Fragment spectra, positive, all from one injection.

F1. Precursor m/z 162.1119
++++, 60-100%:
60.0804 [C3H10N+] 85.0284 [C4H5O2+ loss of C3H11NO] 103.0387 [C4H7O3+ loss of C3H9N]
+++, 25-60%:
43.0173 [C2H3O+] 57.0331 [C3H5O+] 102.0908 [C5H12NO+ loss of C2H4O2]
++, 5-25%:
162.1120 [precursor]
+, 0-5%:
44.0489 102.8738
Result: Ion formula C7H16NO3+; adduct and structure open. Likely class: Organonitrogen compounds. tR 1.5 min.

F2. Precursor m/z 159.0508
++++, 60-100%:
61.0392
+++, 25-60%:
99.0180 [C3H3N2O2+ loss of CH4N2O] 116.0451 [C3H6N3O2+ loss of HNCO]
++, 5-25%:
45.0437 73.0392 [C2H5N2O+ loss of C2H2N2O2] 88.0508
+, 0-5%:
44.0124 61.0607 71.0225 73.0760 85.0413 96.9605 99.0594 112.0873 114.0288 117.0727
Result: C4H6N4O3, seen as [M+H]+. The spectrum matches Allantoin, C1(O)=NC(O)=NC1NC(=N)O (MSI level 2). Ambiguous: allantonin (NC(=O)Nc1[nH]c(=O)[nH]c1O) fits too. tR 1.6 min.

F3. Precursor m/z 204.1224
++++, 60-100%:
85.0281 [C4H5O2+]
+++, 25-60%:
57.0328 [C3H5O+]
++, 5-25%:
41.0376 [C3H5+] 43.0172 [C2H3O+] 44.9966 60.0800 [C3H10N+] 71.0489 84.0804 [C5H10N+]
+, 0-5%:
45.0568 55.0158 56.0520 58.0634 59.0598 86.0310 96.0428 100.9702 107.0489 112.1109
Result: Formula C9H17NO4, ion [M+H]+. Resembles Acetylcarnitine (CC(=O)OC(CC(=O)[O-])C[N+](C)(C)C) but not peak for peak; possibly an isomer. In shorthand, CAR 2:0. Class: Lipids and lipid-like molecules / Fatty Acyls. tR 1.7 min.

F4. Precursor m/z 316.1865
++++, 60-100%:
69.0693 [C5H9+] 72.0804 [C4H10N+]
++, 5-25%:
41.0374 [C3H5+] 42.0328 [C2H4N+] 43.0169 [C2H3O+] 55.0543 [C4H7+] 71.0126 [C3H3O2+] 86.0227 [C3H4NO2+] 86.0958 [C5H12N+] 89.0230 [C3H5O3+] 93.0684 132.0316
+, 0-5%:
80.0500 84.0799 104.1073 [C5H14NO+] 110.0968 [C7H12N+] 144.0296 144.1011
Result: Likely formula C14H25N3O5 ([M+H]+, ion C14H26N3O5+). tR 1.7 min.
Chance of each structure for C14H25N3O5 [M+H]+: CC(C)CC(NC(=O)C1OC1C(=O)O)C(=O)NCCCCN 0.44; CCC(C)C(NC(=O)C1OC1C(=O)O)C(=O)NCCCCN 0.26; not listed 0.30

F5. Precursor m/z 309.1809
++++, 60-100%:
250.1077 [C13H16NO4+ loss of C3H9N]
+++, 25-60%:
165.0546 [C9H9O3+] 204.1020 [C12H14NO2+]
++, 5-25%:
86.0595 [C4H8NO+] 123.0437 [C7H7O2+] 147.0445 [C9H7O2+]
+, 0-5%:
119.0484 136.0761 251.1105
Result: Likely formula C16H25N2O4 ([M]+, ion C16H25N2O4+). Likely class: Carboxylic acids and derivatives. tR 1.7 min.
Chance of each structure for C16H25N2O4 [M]+: C[N+](C)(C)CCCC(=O)NC(Cc1ccc(O)cc1)C(=O)O (in silico) 0.23; not listed 0.77

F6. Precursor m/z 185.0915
++++, 60-100%:
70.0648 [C4H8N+]
+++, 25-60%:
60.0439 [C2H6NO+]
++, 5-25%:
41.0384 [C3H5+] 42.0332 [C2H4N+] 55.9337
+, 0-5%:
44.0507 53.0379 68.0506 72.9370 92.0498 93.0561 137.0699
Result: Likely formula C8H12N2O3 ([M+H]+, ion C8H13N2O3+). Likely class: Carboxylic acids and derivatives. tR 2.1 min.

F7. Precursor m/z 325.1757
++++, 60-100%:
266.1026 [C13H16NO5+ loss of C3H9N]
+++, 25-60%:
220.0973 [C12H14NO3+]
++, 5-25%:
102.0549 [C4H8NO2+] 165.0547 [C9H9O3+] 325.1757 [precursor]
+, 0-5%:
60.0801 102.0915 123.0439 267.1062
Result: Likely formula C16H25N2O5 ([M]+, ion C16H25N2O5+). Likely class: Carboxylic acids and derivatives. tR 2.2 min.
Chance of each structure for C16H25N2O5 [M]+: C[N+](C)(C)CC(O)CC(=O)NC(Cc1ccc(O)cc1)C(=O)O (in silico) 0.22; not listed 0.78

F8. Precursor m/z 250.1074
++++, 60-100%:
86.0600 [C4H8NO+] 123.0434 [C7H7O2+] 204.1022 [C12H14NO2+ loss of CH2O2]
+++, 25-60%:
119.0490 [C8H7O+] 147.0433 [C9H7O2+] 165.0548 [C9H9O3+ loss of C4H7NO] 186.0902 [C12H12NO+ loss of CH2O2 + H2O]
++, 5-25%:
43.0181 [C2H3O+] 91.0539 [C7H7+] 95.0485 [C6H7O+] 135.9698 144.0443 [C9H6NO+] 162.0580 205.1052 250.1059 [precursor]
+, 0-5%:
124.0478 136.0741 187.0755
Result: Ion formula C13H16NO4+; adduct and structure open. Likely class: Carboxylic acids and derivatives. tR 2.2 min.

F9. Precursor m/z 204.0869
++++, 60-100%:
138.0549 [C7H8NO2+ loss of CH6O3]
+++, 25-60%:
126.0539 [C6H8NO2+ loss of C2H6O3]
++, 5-25%:
44.0491 [C2H6N+] 84.0426 85.0269 86.0953 [C5H12N+] 98.0595 [C5H8NO+] 136.0750 144.0646 [C6H10NO3+ loss of C2H4O2] 168.0643 [C8H10NO3+ loss of 2 H2O] 186.0893
+, 0-5%:
43.0165 61.0276 109.0269 119.0488 132.1001 185.0811 186.0762
Result: Ion formula C8H14NO5+; adduct and structure open. May be an in-source fragment. tR 2.3 min.

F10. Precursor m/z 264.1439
++++, 60-100%:
138.0551 [C7H8NO2+]
+++, 25-60%:
126.0543 [C6H8NO2+] 168.0652 [C8H10NO3+ loss of C3H12O3] 186.0758 [C8H12NO4+ loss of C3H10O2] 204.0867 [C8H14NO5+ loss of C3H8O]
++, 5-25%:
144.0658 [C6H10NO3+]
+, 0-5%:
81.0333 84.0441 [C4H6NO+] 98.0606
Result: Likely formula C11H21NO6 ([M+H]+, ion C11H22NO6+). Likely class: Organooxygen compounds. tR 2.3 min.
Chance of each structure for C11H21NO6 [M+H]+: CC(=O)NC1C(OC(C)C)OC(CO)C(O)C1O 0.25; CCCOC1OC(CO)C(O)C(O)C1NC(C)=O 0.09; not listed 0.66

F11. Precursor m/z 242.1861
++++, 60-100%:
225.1599 [C12H21N2O2+ loss of NH3]
+++, 25-60%:
84.0807 [C5H10N+] 86.0961 [C5H12N+] 113.1071 [C6H13N2+] 141.1019 [C7H13N2O+] 197.1648 [C11H21N2O+ loss of CH3NO]
++, 5-25%:
85.0397 [C3H5N2O+] 112.0754 [C6H10NO+] 113.0341 [C4H5N2O2+] 152.1432 [C10H18N+ loss of C2H6N2O2] 169.0966 [C8H13N2O2+ loss of C4H11N] 180.1378 [C11H18NO+ loss of CH6N2O] 242.1873 [precursor]
+, 0-5%:
41.0384 69.0694 85.0646 96.0812 170.1044
Result: Likely formula C12H23N3O2 ([M+H]+, ion C12H24N3O2+). tR 2.4 min.
Chance of each structure for C12H23N3O2 [M+H]+: 3-(4-aminobutyl)-6-(2-methylpropyl)piperazine-2,5-dione, CC(C)CC1NC(=O)C(CCCCN)NC1=O 0.40; 3-(4-aminobutyl)-6-[(2S)-butan-2-yl]piperazine-2,5-dione, CCC(C)C1NC(=O)C(CCCCN)NC1=O (in silico) 0.10; not listed 0.50

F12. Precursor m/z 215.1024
++++, 60-100%:
99.0914 [C5H11N2+] 127.0867 [C6H11N2O+ loss of C3H4O3]
+++, 25-60%:
85.0396 [C3H5N2O+]
++, 5-25%:
70.0652 [C4H8N+] 72.0808 [C4H10N+] 85.9439 113.0338 [C4H5N2O2+] 116.0705 [C5H10NO2+ loss of C4H5NO2] 125.0704 [C6H9N2O+ loss of C3H6O3] 142.0853 [C7H12NO2+ loss of C2H3NO2] 155.0805 [C7H11N2O2+ loss of C2H4O2] 197.0908 [C9H13N2O3+ loss of H2O]
+, 0-5%:
43.0529 82.0660 127.1447 132.9028 152.0686 170.0820
Result: Likely formula C9H14N2O4 ([M+H]+, ion C9H15N2O4+). Likely class: Carboxylic acids and derivatives. tR 2.4 min.

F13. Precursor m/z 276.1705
++++, 60-100%:
120.0806 [C8H10N+] 259.1438 [C15H19N2O2+ loss of NH3]
+++, 25-60%:
84.0802 [C5H10N+] 91.0539 [C7H7+] 175.0860 [C10H11N2O+] 231.1490 [C14H19N2O+ loss of CH3NO]
++, 5-25%:
112.0754 [C6H10NO+] 129.1020 [C6H13N2O+] 130.0643 [C9H8N+] 186.1272 [C13H16N+ loss of C2H6N2O2] 203.0810 [C11H11N2O2+ loss of C4H11N] 276.1688 [precursor]
+, 0-5%:
113.0327 132.0789 157.0770 168.0913 169.1014 [C13H13+] 214.1240
Result: Likely formula C15H21N3O2 ([M+H]+, ion C15H22N3O2+). Likely class: Carboxylic acids and derivatives. tR 2.4 min.
Chance of each structure for C15H21N3O2 [M+H]+: 3-(4-aminobutyl)-6-benzylpiperazine-2,5-dione, NCCCCC1NC(=O)C(Cc2ccccc2)NC1=O 0.17; CC(C)(N)CC1NC(=O)C(Cc2ccccc2)NC1=O (in silico) 0.05; not listed 0.78

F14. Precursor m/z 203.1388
++++, 60-100%:
44.0489 [C2H6N+] 86.0962 [C5H12N+] 132.1017 [C6H14NO2+ loss of C3H5NO]
+++, 25-60%:
74.0959 [C4H12N+] 186.1123 [C9H16NO3+ loss of NH3]
++, 5-25%:
57.0703 [C4H9+] 84.0434 [C4H6NO+] 100.0762 [C5H10NO+] 130.0498 [C5H8NO3+ loss of C4H11N] 139.9538 157.1338 [C8H17N2O+ loss of CH2O2] 203.1394 [precursor]
+, 0-5%:
132.1577 132.1728 167.0883
Result: Likely formula C9H18N2O3 ([M+H]+, ion C9H19N2O3+). Likely class: Carboxylic acids and derivatives. tR 2.5 min.
Chance of each structure for C9H18N2O3 [M+H]+: Ala-Leu, CC(C)CC(NC(=O)C(C)N)C(=O)O 0.26; H-Beta-Ala-Leu-OH, CC(C)CC(NC(=O)CCN)C(=O)O 0.10; Ala-Ile, CCC(C)C(NC(=O)C(C)N)C(=O)O 0.05; 2-(3-aminopropanoylamino)-3-methylpentanoic acid, CCC(C)C(NC(=O)CCN)C(=O)O 0.03; not listed 0.56

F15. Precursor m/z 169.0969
++++, 60-100%:
70.0651 [C4H8N+ loss of C4H5NO2]
++, 5-25%:
44.0488 [C2H6N+] 72.0438 [C3H6NO+ loss of C5H7NO] 98.0602 [C5H8NO+ loss of C3H5NO] 169.0968 [precursor]
+, 0-5%:
84.0797 96.0786 111.8935 124.0754 133.0777 141.1026
Result: Ion formula C8H13N2O2+; adduct and structure open. Likely class: Carboxylic acids and derivatives. tR 2.5 min.

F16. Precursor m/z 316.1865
++++, 60-100%:
69.0696 [C5H9+] 72.0807 [C4H10N+]
+++, 25-60%:
41.0380 [C3H5+] 86.0960 [C5H12N+]
++, 5-25%:
43.0172 [C2H3O+] 55.0541 71.0125 [C3H3O2+] 84.0807 [C5H10N+] 86.0228 [C3H4NO2+] 88.0393 [C3H6NO2+] 89.0227 [C3H5O3+]
+, 0-5%:
44.0120 [CH2NO+] 44.0491 [C2H6N+] 55.0178 [C3H3O+] 57.0332 [C3H5O+] 132.0288 [C4H6NO4+] 144.0292 [C5H6NO4+] 200.0930
Result: Level 3: related to the [M+H]+ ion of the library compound, CC(C)CCNC(=O)C(CC(C)C)NC(=O)C1OC1C(=O)O, with +N -CH (+0.9952 Da). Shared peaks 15, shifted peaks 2. Formula C14H25N3O5, [M+H]+. The link is tentative. tR 2.6 min.

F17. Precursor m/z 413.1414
++++, 60-100%:
281.0994 [C10H13N6O4+ (*n1cnc2c(NC(=O)NC(C(=O)O)C(C)O)ncnc21)]
++, 5-25%:
136.0607 162.0403 413.1417 [precursor]
+, 0-5%:
120.0641
Result: Putatively N6-Threonylcarbamoyladenosine (C15H20N6O8, [M+H]+): CC(O)C(NC(=O)Nc1ncnc2c1ncn2C1OC(CO)C(O)C1O)C(=O)O Regioisomers cannot be ruled out by MS2. tR 2.7 min.

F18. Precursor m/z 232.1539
++++, 60-100%:
85.0281 [C4H5O2+] 232.1541 [precursor]
+++, 25-60%:
173.0809 [C8H13O4+ loss of C3H9N]
++, 5-25%:
60.0806 [C3H10N+]
+, 0-5%:
72.0796 73.0845 85.0635 86.0320 102.0552 186.1117
Result: CAR 4:0, C11H21NO4, [M+H]+ (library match). tR 2.7 min.

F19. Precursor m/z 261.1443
++++, 60-100%:
100.0757 [C5H10NO+]
+++, 25-60%:
261.1413 [precursor]
++, 5-25%:
142.0860 [C7H12NO2+]
+, 0-5%:
102.0539 112.0377 113.0577 120.0661 131.0527 132.0638
Result: Likely formula C11H20N2O5 ([M+H]+, ion C11H21N2O5+). tR 2.7 min.
Chance of each structure for C11H20N2O5 [M+H]+: CC(=O)NCCCCC(=O)NC(C(=O)O)C(C)O (in silico) 0.21; not listed 0.79

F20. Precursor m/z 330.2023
++++, 60-100%:
86.0962 [C5H12N+]
+++, 25-60%:
200.0924 [C9H14NO4+] 330.2026 [precursor]
++, 5-25%:
69.0701 [C5H9+] 103.1225 [C5H15N2+] 106.0500 [C3H8NO3+] 113.1064 [C6H13N2+] 144.0296 [C5H6NO4+] 197.1285 [C10H17N2O2+] 313.1792
+, 0-5%:
43.0169 [C2H3O+] 89.0226 [C3H5O3+] 130.0504 [C5H8NO3+] 150.0383 [C4H8NO5+] 185.1290 201.0923 251.1732 [C14H23N2O2+ loss of CH5NO3] 302.2069 [C14H28N3O4+ loss of CO]
Result: Likely formula C15H27N3O5 ([M+H]+, ion C15H28N3O5+). tR 2.8 min.
Chance of each structure for C15H27N3O5 [M+H]+: CCC(C)C(NC(=O)C1OC1C(=O)O)C(=O)NCCCCCN 0.20; CC(C)CC(NC(=O)C1OC1C(=O)O)C(=O)NCCCCCN (in silico) 0.12; not listed 0.68

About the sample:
Sample origin: Aspergillus section Flavi
Instrument: Agilent Quadrupole Time-of-Flight LC/MS
Run details: medium: Czapek yeast agar (CYA); extract: isopropanol:ethyl acetate (1:3) with 1% formic acid; time: 7 days; material: agar culture plugs
Title: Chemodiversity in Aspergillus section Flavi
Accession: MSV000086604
